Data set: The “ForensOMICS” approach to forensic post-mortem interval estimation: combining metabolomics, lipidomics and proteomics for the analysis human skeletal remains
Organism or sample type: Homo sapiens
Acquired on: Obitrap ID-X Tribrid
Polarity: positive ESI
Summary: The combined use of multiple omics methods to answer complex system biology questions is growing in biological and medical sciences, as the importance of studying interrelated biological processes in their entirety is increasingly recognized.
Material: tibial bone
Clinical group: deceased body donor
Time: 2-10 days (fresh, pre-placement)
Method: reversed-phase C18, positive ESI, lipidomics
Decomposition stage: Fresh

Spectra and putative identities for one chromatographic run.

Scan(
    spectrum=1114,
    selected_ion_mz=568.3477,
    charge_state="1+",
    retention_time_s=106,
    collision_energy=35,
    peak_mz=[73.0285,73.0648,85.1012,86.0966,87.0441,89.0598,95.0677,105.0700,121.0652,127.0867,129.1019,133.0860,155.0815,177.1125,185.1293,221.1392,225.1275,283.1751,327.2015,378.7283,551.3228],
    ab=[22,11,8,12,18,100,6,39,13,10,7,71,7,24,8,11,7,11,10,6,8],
    label=["C3H5O2+","C4H9O+","C6H13+","","C4H7O2+","C4H9O2+","","C8H9+","C8H9O+","","","","","C8H17O4+","","C10H21O5+","C16H17O+","C12H27O7+","C14H31O8+","","C30H47O9+ (NH3 lost)"]
)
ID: C30H50NO9+; most likely C30H46O9 as [M+NH4]+. No structure assigned.
Ranked candidates for C30H46O9 [M+NH4]+: CC(c1ccccc1)c1ccc(OCCOCCOCCOCCOCCOCCOCCOCCO)cc1 (in silico) (0.17); not listed (0.83)

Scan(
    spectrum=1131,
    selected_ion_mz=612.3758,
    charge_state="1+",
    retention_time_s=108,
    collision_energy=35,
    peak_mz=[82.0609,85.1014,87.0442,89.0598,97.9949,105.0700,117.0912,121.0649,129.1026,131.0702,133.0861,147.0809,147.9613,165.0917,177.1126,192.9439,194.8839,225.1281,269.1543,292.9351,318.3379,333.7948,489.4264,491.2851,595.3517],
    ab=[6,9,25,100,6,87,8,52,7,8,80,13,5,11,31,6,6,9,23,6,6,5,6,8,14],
    label=["","C6H13+","C4H7O2+","C4H9O2+","","C8H9+","C6H13O2+","C8H9O+","","C6H11O3+","","C10H11O+","","C10H13O2+","C8H17O4+","","","C16H17O+","C18H21O2+","","","","","C24H43O10+ (C8H11N lost)",""]
)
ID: C32H54NO10+; most likely C32H50O10 as [M+NH4]+. No structure assigned.
Ranked candidates for C32H50O10 [M+NH4]+: CC(c1ccccc1)c1ccc(OCCOCCOCCOCCOCCOCCOCCOCCOCCO)cc1 (in silico) (0.09); OCCOCCOCCOCCOCCOCCOCCOCCOCCOc1ccccc1CCc1ccccc1 (in silico) (0.03); not listed (0.88)

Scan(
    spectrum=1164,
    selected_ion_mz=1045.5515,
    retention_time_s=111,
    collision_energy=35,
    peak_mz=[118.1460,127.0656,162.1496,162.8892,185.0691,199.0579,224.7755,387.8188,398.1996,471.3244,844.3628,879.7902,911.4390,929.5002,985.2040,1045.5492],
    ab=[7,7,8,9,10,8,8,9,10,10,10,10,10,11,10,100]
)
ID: No confident match or formula.

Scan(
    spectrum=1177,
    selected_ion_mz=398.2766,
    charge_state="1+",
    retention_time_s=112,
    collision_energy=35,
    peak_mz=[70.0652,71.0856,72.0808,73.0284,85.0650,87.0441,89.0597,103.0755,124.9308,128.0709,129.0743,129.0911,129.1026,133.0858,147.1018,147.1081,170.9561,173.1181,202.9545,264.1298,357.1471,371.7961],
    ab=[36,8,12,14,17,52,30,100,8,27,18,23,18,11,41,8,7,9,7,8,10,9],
    label=["","C5H11+","","C3H5O2+","C5H9O+","C4H7O2+","C4H9O2+","C5H11O2+","","","","C7H13O2+","","","C7H15O3+","","","C9H17O3+","","","",""]
)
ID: Composition C18H40NO8+; not identified further.

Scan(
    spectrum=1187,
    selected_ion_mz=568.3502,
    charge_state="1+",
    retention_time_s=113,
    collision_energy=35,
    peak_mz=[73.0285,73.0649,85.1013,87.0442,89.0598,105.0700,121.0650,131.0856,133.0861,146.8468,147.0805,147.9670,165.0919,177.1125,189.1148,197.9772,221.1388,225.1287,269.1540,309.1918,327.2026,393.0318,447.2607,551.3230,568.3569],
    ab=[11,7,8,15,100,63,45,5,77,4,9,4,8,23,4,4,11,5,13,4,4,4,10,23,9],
    label=["C3H5O2+","C4H9O+","C6H13+","C4H7O2+","C4H9O2+","C8H9+","C8H9O+","C10H11+","","","C10H11O+","","C10H13O2+","C8H17O4+","","","C10H21O5+","","C18H21O2+","C14H29O7+","C14H31O8+","","C22H39O9+ (C8H11N lost)","C30H47O9+ (NH3 lost)",""]
)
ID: C30H50NO9+; most likely C30H46O9 as [M+NH4]+. No structure assigned.
Ranked candidates for C30H46O9 [M+NH4]+: CC(c1ccccc1)c1ccc(OCCOCCOCCOCCOCCOCCOCCOCCO)cc1 (in silico) (0.17); not listed (0.83)

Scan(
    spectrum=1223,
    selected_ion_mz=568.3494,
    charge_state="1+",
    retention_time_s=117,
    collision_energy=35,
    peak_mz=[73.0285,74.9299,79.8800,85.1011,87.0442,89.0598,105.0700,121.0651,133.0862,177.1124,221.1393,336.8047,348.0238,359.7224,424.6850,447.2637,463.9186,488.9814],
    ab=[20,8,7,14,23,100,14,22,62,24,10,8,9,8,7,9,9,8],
    label=["C3H5O2+","","","C6H13+","C4H7O2+","C4H9O2+","C8H9+","C8H9O+","","C8H17O4+","C10H21O5+","","","","","","",""]
)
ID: C30H50NO9+; most likely C30H46O9 as [M+NH4]+. No structure assigned.
Ranked candidates for C30H46O9 [M+NH4]+: CC(c1ccccc1)c1ccc(OCCOCCOCCOCCOCCOCCOCCOCCO)cc1 (in silico) (0.17); not listed (0.83)

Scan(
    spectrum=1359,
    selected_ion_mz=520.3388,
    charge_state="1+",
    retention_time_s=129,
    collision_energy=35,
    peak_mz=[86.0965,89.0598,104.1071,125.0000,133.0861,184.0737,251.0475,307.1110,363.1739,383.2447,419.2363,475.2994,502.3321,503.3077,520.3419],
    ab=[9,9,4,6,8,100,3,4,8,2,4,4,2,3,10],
    label=["C5H12N+","","C5H14NO+","C2H6O4P+","","C5H15NO4P+","","","","","","","","","C26H51NO7P+ (precursor)"]
)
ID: Level 3: C26H50NO7P | [M+H]+ | LPC 18:2 or isomer.

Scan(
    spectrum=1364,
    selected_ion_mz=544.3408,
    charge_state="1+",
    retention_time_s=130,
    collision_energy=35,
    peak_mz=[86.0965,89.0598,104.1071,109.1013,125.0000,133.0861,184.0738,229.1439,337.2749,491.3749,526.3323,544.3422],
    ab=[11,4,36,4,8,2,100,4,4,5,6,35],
    label=["C5H12N+","","C5H14NO+","C8H13+","C2H6O4P+","","C5H15NO4P+","C12H21O4+","","","","C28H51NO7P+ (precursor)"]
)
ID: LPC 20:4, C28H50NO7P, [M+H]+; lysophosphatidylcholine by its class-specific fragments.

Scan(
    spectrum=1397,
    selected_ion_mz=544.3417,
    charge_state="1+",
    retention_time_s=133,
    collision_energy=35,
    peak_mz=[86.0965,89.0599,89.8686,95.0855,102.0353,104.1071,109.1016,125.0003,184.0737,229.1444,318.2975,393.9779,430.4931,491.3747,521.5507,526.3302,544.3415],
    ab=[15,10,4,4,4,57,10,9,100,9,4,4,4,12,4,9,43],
    label=["C5H12N+","","","","","C5H14NO+","C8H13+","C2H6O4P+","C5H15NO4P+","C12H21O4+","","","","","","C28H49NO6P+ (H2O lost)","C28H51NO7P+ (precursor)"]
)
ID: Level 3: LPC 20:4 | C28H50NO7P | [M+H]+.

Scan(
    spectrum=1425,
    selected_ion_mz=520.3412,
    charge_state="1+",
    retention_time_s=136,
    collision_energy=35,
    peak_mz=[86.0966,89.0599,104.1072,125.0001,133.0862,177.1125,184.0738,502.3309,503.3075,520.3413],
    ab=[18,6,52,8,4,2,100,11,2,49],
    label=["C5H12N+","","C5H14NO+","C2H6O4P+","","","C5H15NO4P+","C26H49NO6P+ (H2O lost)","","C26H51NO7P+ (precursor)"]
)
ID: [M+H]+ of LPC 18:2, C26H50NO7P (rule-based lipid annotation). Double-bond position and branching are not determined.

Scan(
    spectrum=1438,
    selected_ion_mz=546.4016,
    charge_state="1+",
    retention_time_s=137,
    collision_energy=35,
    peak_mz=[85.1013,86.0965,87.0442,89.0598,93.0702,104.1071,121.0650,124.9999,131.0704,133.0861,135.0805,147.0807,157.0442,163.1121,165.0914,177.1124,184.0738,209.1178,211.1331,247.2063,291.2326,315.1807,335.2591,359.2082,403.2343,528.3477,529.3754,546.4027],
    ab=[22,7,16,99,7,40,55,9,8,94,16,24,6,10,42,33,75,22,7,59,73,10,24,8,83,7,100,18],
    label=["C6H13+","","C4H7O2+","","C7H9+","","C8H9O+","","C6H11O3+","","C9H11O+","C10H11O+","","C11H15O+","C10H13O2+","","C9H12O4+•","C12H17O3+","C12H19O3+","C17H27O+","C19H31O2+","C16H27O6+","","C18H31O7+ (C11H25NO lost)","C20H35O8+ (C9H21N lost)","","C29H53O8+ (NH3 lost)","C29H56NO8+ (precursor)"]
)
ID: The ion is best explained as C29H56NO8+.

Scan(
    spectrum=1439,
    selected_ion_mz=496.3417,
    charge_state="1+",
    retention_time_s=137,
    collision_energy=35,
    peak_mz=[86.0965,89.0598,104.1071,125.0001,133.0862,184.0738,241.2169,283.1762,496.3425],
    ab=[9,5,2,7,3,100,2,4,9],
    label=["C5H12N+","","","C2H6O4P+","","C5H15NO4P+","","","C24H51NO7P+ (precursor)"]
)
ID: lysophosphatidylcholine; LPC 16:0; C24H50NO7P; [M+H]+.

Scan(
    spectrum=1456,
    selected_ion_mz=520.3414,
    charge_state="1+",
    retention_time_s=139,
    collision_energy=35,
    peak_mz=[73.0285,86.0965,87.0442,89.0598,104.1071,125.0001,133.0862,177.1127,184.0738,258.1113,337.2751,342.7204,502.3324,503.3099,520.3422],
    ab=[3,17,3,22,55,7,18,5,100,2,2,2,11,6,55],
    label=["","C5H12N+","","","C5H14NO+","C2H6O4P+","","","C5H15NO4P+","","","","","","C26H51NO7P+ (precursor)"]
)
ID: [M+H]+ of LPC 18:2, C26H50NO7P (rule-based lipid annotation).

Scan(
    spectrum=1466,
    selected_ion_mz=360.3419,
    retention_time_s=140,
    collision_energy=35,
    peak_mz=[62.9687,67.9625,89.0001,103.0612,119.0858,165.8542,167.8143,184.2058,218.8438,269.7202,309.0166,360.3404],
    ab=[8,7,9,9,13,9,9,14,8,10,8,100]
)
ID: Unknown.

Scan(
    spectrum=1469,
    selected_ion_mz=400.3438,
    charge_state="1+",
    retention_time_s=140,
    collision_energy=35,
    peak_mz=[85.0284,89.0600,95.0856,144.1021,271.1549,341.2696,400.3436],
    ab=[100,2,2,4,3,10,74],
    label=["C4H5O2+","","","","","C20H37O4+ (C3H9N lost)","C23H46NO4+ (precursor)"]
)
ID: Level 3: CAR 16:0 | C23H45NO4 | [M+H]+.

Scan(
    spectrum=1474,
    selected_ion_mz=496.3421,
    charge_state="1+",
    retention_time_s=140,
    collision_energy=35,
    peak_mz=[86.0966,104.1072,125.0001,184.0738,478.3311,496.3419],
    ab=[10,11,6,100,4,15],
    label=["C5H12N+","C5H14NO+","C2H6O4P+","C5H15NO4P+","","C24H51NO7P+ (precursor)"]
)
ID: [M+H]+ of LPC 16:0, C24H50NO7P (rule-based lipid annotation).

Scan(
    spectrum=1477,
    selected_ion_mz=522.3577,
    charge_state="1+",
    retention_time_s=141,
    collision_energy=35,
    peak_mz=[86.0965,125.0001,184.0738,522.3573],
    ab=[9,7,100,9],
    label=["C5H12N+","C2H6O4P+","C5H15NO4P+","C26H53NO7P+ (precursor)"]
)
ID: Composition C26H53NO7P+; not identified further. Likely class: Glycerophospholipids.

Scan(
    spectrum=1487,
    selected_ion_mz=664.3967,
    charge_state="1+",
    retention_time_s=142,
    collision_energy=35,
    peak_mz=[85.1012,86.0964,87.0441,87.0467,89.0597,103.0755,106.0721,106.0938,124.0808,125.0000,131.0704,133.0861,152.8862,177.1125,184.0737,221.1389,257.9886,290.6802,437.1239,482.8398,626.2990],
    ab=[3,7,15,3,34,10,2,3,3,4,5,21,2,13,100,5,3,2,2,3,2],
    label=["","C5H12N+","C4H7O2+","","","C5H11O2+","","","","","C6H11O3+","","","","C5H15NO4P+","","","","","",""]
)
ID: phosphatidylcholine; PC 28:7; C36H58NO8P; [M+H]+.

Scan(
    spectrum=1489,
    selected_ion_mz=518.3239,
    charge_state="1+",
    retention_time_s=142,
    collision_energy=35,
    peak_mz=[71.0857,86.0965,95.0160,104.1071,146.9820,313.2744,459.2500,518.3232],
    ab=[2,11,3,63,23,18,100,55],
    label=["","C5H12N+","","C5H14NO+","C2H5NaO4P+","C19H37O3+","C21H41NaO7P+ (C3H9N lost)","C24H50NNaO7P+ (precursor)"]
)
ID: Lipid LPC 16:0 (C24H50NO7P, [M+Na]+), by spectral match.

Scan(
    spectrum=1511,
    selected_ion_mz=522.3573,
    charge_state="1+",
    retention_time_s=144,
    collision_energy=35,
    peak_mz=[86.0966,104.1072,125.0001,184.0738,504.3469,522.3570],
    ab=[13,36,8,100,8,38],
    label=["C5H12N+","C5H14NO+","C2H6O4P+","C5H15NO4P+","C26H51NO6P+ (H2O lost)","C26H53NO7P+ (precursor)"]
)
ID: [M+H]+ of LPC 18:1, C26H52NO7P (rule-based lipid annotation).
